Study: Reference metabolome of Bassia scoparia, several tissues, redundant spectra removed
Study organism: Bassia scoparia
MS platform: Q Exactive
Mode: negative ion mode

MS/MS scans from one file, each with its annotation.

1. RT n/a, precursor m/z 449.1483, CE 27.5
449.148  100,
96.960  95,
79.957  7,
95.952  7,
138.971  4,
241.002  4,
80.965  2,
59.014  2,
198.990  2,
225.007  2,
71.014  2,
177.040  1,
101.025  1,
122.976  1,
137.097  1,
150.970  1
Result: Likely formula C19H30O10S ([M-H]-, ion C19H29O10S-).
Peaks: 449.148 C19H29O10S- precursor | 138.971 C2H3O5S- | 96.960 HO4S-
Candidates for C19H30O10S [M-H]-, with the chance of each: CC1=CC(=O)CC(C)(C)C1C=CC(C)OC1OC(CO)C(O)C(OS(=O)(=O)O)C1O (in silico): 6% | CC1=CC(=O)CC(C)(C)C1C=CC(C)OC1OC(CO)C(OS(=O)(=O)O)C(O)C1O (in silico): 5% | CC1=CC(=O)CC(C)(C)C1C=CC(C)OC1OC(COS(=O)(=O)O)C(O)C(O)C1O (in silico): 3% | none of these: 86%

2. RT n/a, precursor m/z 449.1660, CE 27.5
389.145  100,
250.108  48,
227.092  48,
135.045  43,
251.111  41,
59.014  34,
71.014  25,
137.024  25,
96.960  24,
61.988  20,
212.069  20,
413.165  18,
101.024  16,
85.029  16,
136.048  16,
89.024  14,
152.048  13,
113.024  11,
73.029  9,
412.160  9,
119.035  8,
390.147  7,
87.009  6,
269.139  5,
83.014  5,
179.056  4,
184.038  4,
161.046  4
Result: The ion is C19H29O12-.
Peaks: 389.145 C17H25O10- | 269.139 C14H21O5- | 227.092 C11H15O5- | 212.069 C10H12O5-• | 179.056 C6H11O6- | 161.046 C6H9O5- | 152.048 C8H8O3-• | 137.024 C7H5O3- | 135.045 C8H7O2- | 119.035 C4H7O4- | 113.024 C5H5O3- | 101.024 C4H5O3- | 89.024 C3H5O3- | 87.009 C3H3O3- | 85.029 C4H5O2- | 83.014 C4H3O2- | 73.029 C3H5O2- | 71.014 C3H3O2- | 59.014 C2H3O2-

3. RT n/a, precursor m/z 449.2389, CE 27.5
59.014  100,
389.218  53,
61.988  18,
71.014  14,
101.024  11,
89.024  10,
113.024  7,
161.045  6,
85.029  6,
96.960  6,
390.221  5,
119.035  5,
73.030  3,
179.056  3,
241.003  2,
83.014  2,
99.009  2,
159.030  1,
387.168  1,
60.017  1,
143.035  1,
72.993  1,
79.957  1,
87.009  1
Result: The ion is C21H37O10-.
Peaks: 389.218 C19H33O8- | 161.045 C6H9O5- | 119.035 C4H7O4- | 113.024 C5H5O3- | 101.024 C4H5O3- | 89.024 C3H5O3- | 85.029 C4H5O2- | 71.014 C3H3O2- | 59.014 C2H3O2-

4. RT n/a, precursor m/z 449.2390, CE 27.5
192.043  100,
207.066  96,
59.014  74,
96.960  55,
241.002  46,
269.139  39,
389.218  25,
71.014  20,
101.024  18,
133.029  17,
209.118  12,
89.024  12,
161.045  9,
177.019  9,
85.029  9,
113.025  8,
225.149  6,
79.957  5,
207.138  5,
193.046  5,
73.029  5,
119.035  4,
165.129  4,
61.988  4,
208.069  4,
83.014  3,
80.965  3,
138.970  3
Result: Likely formula C19H34O8 ([M+CH3COO]-, ion C21H37O10-).
Peaks: 389.218 C19H33O8- | 269.139 C14H21O5- | 225.149 C13H21O3- | 209.118 C12H17O3- | 207.066 C11H11O4- | 192.043 C10H8O4-• | 177.019 C9H5O4- | 165.129 C11H17O- | 161.045 C6H9O5- | 133.029 C8H5O2- | 119.035 C4H7O4- | 113.025 C5H5O3- | 101.024 C4H5O3- | 89.024 C3H5O3- | 85.029 C4H5O2- | 73.029 C3H5O2- | 71.014 C3H3O2- | 59.014 C2H3O2-

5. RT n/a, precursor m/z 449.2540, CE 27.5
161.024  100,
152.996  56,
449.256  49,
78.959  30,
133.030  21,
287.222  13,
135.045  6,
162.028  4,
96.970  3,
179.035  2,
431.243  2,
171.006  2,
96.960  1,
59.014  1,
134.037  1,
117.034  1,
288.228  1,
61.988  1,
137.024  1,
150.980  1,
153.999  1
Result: Likely formula C25H38O7 ([M-H]-, ion C25H37O7-). Class: Cinnamic acids and derivatives.
Peaks: 449.256 C25H37O7- precursor | 287.222 C16H31O4- | 161.024 C9H5O3- | 135.045 C8H7O2- | 133.030 C8H5O2-

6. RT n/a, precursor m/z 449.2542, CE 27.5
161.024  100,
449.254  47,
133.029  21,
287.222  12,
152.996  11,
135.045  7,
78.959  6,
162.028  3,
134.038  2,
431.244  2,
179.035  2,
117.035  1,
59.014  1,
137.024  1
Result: Likely formula C25H38O7 ([M-H]-, ion C25H37O7-). Class: Cinnamic acids and derivatives.
Peaks: 449.254 C25H37O7- precursor | 287.222 C16H31O4- | 161.024 C9H5O3- | 135.045 C8H7O2- | 133.029 C8H5O2-

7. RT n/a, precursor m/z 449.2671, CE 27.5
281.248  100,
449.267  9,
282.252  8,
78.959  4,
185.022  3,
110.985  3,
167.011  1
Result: Likely formula C22H43O7P ([M-H]-, ion C22H42O7P-). Class: Glycerophospholipids.
Peaks: 449.267 C22H42O7P- precursor | 281.248 C18H33O2-
Candidates for C22H43O7P [M-H]-, with the chance of each: CCCCCCCCC=CCCCCCCCC(=O)OCC(O)COP(=O)(O)OC: 47% | CCCCCCCCC=CCCCCCCCC(=O)OC(CO)COP(=O)(O)OC: 17% | (2-methoxy-3-phosphonooxypropyl) (Z)-octadec-9-enoate, CCCCCCCCC=CCCCCCCCC(=O)OCC(COP(=O)(O)O)OC: 4% | none of these: 32%

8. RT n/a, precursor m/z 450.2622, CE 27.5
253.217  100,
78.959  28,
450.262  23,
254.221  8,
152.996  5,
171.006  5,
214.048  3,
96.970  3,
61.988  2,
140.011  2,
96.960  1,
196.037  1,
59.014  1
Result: Level 3: LPE 16:1 | C21H42NO7P | [M-H]-.
Peaks: 450.262 C21H41NO7P- precursor | 253.217 C16H29O2- | 171.006 C3H8O6P- | 152.996 C3H6O5P- | 78.959 O3P-

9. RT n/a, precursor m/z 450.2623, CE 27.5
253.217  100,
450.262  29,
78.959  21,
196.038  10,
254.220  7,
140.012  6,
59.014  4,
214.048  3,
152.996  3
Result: Lipid: LPE 16:1 (C21H42NO7P, [M-H]-). Double-bond position and branching are not determined.
Peaks: 450.262 C21H41NO7P- precursor | 253.217 C16H29O2- | 196.038 C5H11NO5P- | 140.012 C2H7NO4P- | 78.959 O3P-

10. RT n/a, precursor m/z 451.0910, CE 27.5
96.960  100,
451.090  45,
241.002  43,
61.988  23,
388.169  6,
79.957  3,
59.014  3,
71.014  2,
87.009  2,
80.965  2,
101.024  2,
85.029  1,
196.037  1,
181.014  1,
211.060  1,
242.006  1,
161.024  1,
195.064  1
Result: The ion is C17H23O12S-.
Peaks: 451.090 C17H23O12S- precursor | 241.002 C6H9O8S- | 96.960 HO4S-

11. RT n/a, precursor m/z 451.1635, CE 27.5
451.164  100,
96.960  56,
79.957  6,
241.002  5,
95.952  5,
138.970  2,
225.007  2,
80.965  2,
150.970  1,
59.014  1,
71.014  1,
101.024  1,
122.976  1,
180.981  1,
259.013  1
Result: Likely formula C19H32O10S ([M-H]-, ion C19H31O10S-).
Peaks: 451.164 C19H31O10S- precursor | 241.002 C6H9O8S- | 138.970 C2H3O5S- | 96.960 HO4S-

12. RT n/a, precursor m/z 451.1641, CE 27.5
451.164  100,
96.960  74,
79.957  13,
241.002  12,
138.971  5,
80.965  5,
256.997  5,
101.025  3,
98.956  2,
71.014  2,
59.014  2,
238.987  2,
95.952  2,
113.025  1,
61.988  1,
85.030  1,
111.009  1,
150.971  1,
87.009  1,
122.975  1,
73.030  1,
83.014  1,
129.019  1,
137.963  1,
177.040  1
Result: Likely formula C19H32O10S ([M-H]-, ion C19H31O10S-).
Peaks: 451.164 C19H31O10S- precursor | 256.997 C6H9O9S- | 241.002 C6H9O8S- | 138.971 C2H3O5S- | 101.025 C4H5O3- | 96.960 HO4S- | 80.965 HO3S-

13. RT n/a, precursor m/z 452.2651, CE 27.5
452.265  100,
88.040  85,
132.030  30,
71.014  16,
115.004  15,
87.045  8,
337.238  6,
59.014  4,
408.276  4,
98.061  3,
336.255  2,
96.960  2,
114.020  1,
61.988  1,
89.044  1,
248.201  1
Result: Likely formula C24H39NO7 ([M-H]-, ion C24H38NO7-).
Peaks: 452.265 C24H38NO7- precursor | 408.276 C23H38NO5- | 132.030 C4H6NO4- | 115.004 C4H3O4- | 88.040 C3H6NO2- | 87.045 C4H7O2- | 71.014 C3H3O2- | 59.014 C2H3O2-

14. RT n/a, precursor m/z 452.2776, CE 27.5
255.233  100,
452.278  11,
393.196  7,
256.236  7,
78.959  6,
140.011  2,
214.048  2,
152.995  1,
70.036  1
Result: Lipid: LPE 16:0 (C21H44NO7P, [M-H]-).
Peaks: 452.278 C21H43NO7P- precursor | 255.233 C16H31O2- | 78.959 O3P-

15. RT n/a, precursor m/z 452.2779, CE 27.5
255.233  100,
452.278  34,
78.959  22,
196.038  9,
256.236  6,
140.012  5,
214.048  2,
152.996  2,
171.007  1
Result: Level 3: LPE 16:0 | C21H44NO7P | [M-H]-.
Peaks: 452.278 C21H43NO7P- precursor | 255.233 C16H31O2- | 196.038 C5H11NO5P- | 140.012 C2H7NO4P- | 78.959 O3P-

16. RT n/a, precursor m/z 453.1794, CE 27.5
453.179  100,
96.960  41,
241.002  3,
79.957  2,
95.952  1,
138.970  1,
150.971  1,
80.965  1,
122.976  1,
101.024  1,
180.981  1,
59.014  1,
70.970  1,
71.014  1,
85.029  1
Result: Likely formula C19H34O10S ([M-H]-, ion C19H33O10S-).
Peaks: 453.179 C19H33O10S- precursor | 241.002 C6H9O8S- | 96.960 HO4S-

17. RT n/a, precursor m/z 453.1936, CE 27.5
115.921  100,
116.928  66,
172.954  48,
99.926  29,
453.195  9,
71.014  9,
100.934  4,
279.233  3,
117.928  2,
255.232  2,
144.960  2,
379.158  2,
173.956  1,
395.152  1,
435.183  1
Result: Unassigned.

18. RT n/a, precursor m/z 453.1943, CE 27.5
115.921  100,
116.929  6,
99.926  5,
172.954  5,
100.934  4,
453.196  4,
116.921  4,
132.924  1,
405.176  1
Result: Unassigned.

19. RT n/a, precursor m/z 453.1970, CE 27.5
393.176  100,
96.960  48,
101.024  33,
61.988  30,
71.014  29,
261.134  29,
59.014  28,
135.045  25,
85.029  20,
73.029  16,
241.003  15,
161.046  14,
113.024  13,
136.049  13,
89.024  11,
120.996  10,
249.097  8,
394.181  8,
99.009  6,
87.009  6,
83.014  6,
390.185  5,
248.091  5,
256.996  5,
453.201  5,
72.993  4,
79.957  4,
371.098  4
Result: The ion is C19H33O12-.
Peaks: 453.201 C19H33O12- precursor | 393.176 C17H29O10- | 261.134 C12H21O6- | 161.046 C6H9O5- | 135.045 C8H7O2- | 113.024 C5H5O3- | 101.024 C4H5O3- | 99.009 C4H3O3- | 89.024 C3H5O3- | 87.009 C3H3O3- | 85.029 C4H5O2- | 83.014 C4H3O2- | 73.029 C3H5O2- | 72.993 C2HO3- | 71.014 C3H3O2- | 59.014 C2H3O2-

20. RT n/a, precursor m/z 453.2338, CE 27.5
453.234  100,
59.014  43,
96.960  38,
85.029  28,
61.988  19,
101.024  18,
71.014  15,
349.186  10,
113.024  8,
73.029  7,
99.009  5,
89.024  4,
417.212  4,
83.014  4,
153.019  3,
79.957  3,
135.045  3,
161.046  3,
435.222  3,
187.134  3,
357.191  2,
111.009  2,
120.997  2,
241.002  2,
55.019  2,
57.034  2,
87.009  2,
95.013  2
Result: The ion is C20H37O11-.
Peaks: 453.234 C20H37O11- precursor | 357.191 C18H29O7- | 187.134 C10H19O3- | 161.046 C6H9O5- | 153.019 C7H5O4- | 135.045 C8H7O2- | 113.024 C5H5O3- | 111.009 C5H3O3- | 101.024 C4H5O3- | 99.009 C4H3O3- | 89.024 C3H5O3- | 87.009 C3H3O3- | 85.029 C4H5O2- | 83.014 C4H3O2- | 73.029 C3H5O2- | 71.014 C3H3O2- | 59.014 C2H3O2- | 57.034 C3H5O- | 55.019 C3H3O-

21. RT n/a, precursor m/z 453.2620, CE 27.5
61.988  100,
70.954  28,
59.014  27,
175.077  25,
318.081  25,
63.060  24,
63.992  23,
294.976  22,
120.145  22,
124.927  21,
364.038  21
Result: Unassigned.

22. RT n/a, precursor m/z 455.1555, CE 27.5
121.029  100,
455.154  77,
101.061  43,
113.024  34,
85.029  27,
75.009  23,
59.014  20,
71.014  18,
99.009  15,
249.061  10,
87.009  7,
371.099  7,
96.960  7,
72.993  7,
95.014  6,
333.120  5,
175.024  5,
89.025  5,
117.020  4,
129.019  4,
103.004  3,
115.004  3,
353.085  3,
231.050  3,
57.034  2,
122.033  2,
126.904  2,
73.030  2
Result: Likely formula C21H28O11 ([M-H]-, ion C21H27O11-). Class: Organooxygen compounds.
Peaks: 455.154 C21H27O11- precursor | 371.099 C16H19O10- | 333.120 C14H21O9- | 249.061 C9H13O8- | 175.024 C6H7O6- | 121.029 C7H5O2- | 113.024 C5H5O3- | 101.061 C5H9O2- | 99.009 C4H3O3- | 95.014 C5H3O2- | 89.025 C3H5O3- | 87.009 C3H3O3- | 85.029 C4H5O2- | 75.009 C2H3O3- | 72.993 C2HO3- | 71.014 C3H3O2- | 59.014 C2H3O2-
